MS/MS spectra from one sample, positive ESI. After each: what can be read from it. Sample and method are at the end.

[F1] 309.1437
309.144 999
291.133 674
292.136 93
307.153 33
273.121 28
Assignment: C15H21N2O5+; most likely C15H20N2O5 as [M+H]+. No structure assigned. RT 3.2 min.
Peak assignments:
- 309.144 = C15H21N2O5+ precursor
- 291.133 = C15H19N2O4+
- 273.121 = C15H17N2O3+

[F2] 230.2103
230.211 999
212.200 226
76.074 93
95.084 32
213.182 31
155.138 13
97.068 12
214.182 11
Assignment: C13H28NO2+; most likely C13H27NO2 as [M+H]+. No structure assigned. Likely class: Fatty Acyls. RT 4.8 min.
Candidates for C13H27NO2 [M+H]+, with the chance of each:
- N-(2-hydroxypropyl)decanamide, CCCCCCCCCC(=O)NCC(C)O: 0.51
- other: 0.49
Peak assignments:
- 230.211 = C13H28NO2+ precursor
- 212.200 = C13H26NO+
- 95.084 = C7H11+
- 76.074 = C3H10NO+

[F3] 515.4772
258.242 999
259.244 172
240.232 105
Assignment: Ion formula C30H63N2O4+; adduct and structure open. RT 5.6 min.
Peak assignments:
- 258.242 = C15H32NO2+
- 240.232 = C15H30NO+

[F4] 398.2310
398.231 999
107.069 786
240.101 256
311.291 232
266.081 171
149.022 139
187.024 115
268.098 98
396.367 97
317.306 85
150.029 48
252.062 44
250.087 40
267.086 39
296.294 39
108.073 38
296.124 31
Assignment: [M+H]+ of C24H31NO4: Diethylamino hydroxybenzoyl hexyl benzoate, CCCCCCOC(=O)c1ccccc1C(=O)c1ccc(N(CC)CC)cc1O, or an isomer much like it. Likely class: Benzene and substituted derivatives. RT 7.1 min.
Candidates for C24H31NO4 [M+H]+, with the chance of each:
- Diethylamino hydroxybenzoyl hexyl benzoate, CCCCCCOC(=O)c1ccccc1C(=O)c1ccc(N(CC)CC)cc1O: 0.42
- hexyl 2-[3-(diethylamino)-2-hydroxybenzoyl]benzoate, CCCCCCOC(=O)c1ccccc1C(=O)c1cccc(N(CC)CC)c1O: 0.07
- other: 0.51
Peak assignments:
- 398.231 = C24H32NO4+ precursor
- 296.124 = C18H18NO3+
- 268.098 = C16H14NO3+
- 240.101 = C15H14NO2+
- 149.022 = C8H5O3+
- 107.069 = C4H11O3+

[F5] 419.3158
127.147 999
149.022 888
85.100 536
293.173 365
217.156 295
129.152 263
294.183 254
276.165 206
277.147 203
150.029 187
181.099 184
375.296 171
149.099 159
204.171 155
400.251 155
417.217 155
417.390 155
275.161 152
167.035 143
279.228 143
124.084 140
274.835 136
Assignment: Ion formula C26H43O4+; adduct and structure open. Likely class: Benzene and substituted derivatives. RT 8.7 min.
Candidates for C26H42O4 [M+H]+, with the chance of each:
- Diisononyl phthalate, CC(C)CCCCCCOC(=O)c1ccccc1C(=O)OCCCCCCC(C)C: 0.23
- bis(4,5-dimethylheptyl) benzene-1,2-dicarboxylate, CCC(C)C(C)CCCOC(=O)c1ccccc1C(=O)OCCCC(C)C(C)CC: 0.07
- Bis(3,5,5-trimethylhexyl) phthalate, CC(CCOC(=O)c1ccccc1C(=O)OCCC(C)CC(C)(C)C)CC(C)(C)C: 0.06
- Octyl decyl phthalate, CCCCCCCCCCOC(=O)c1ccccc1C(=O)OCCCCCCCC: 0.05
- bis(4,6-dimethylheptan-2-yl) benzene-1,2-dicarboxylate, CC(C)CC(C)CC(C)OC(=O)c1ccccc1C(=O)OC(C)CC(C)CC(C)C: 0.04
- other: 0.55
Peak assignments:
- 293.173 = C17H25O4+
- 275.161 = C17H23O3+
- 149.022 = C8H5O3+
- 127.147 = C9H19+
- 85.100 = C6H13+

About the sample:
Source: Homo sapiens
MS platform: maXis
Preparation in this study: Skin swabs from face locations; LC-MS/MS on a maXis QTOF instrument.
Treatment: Colgate facial cleanser
Material: facial skin swab
Time: day 1, 4 hours after first use
Title: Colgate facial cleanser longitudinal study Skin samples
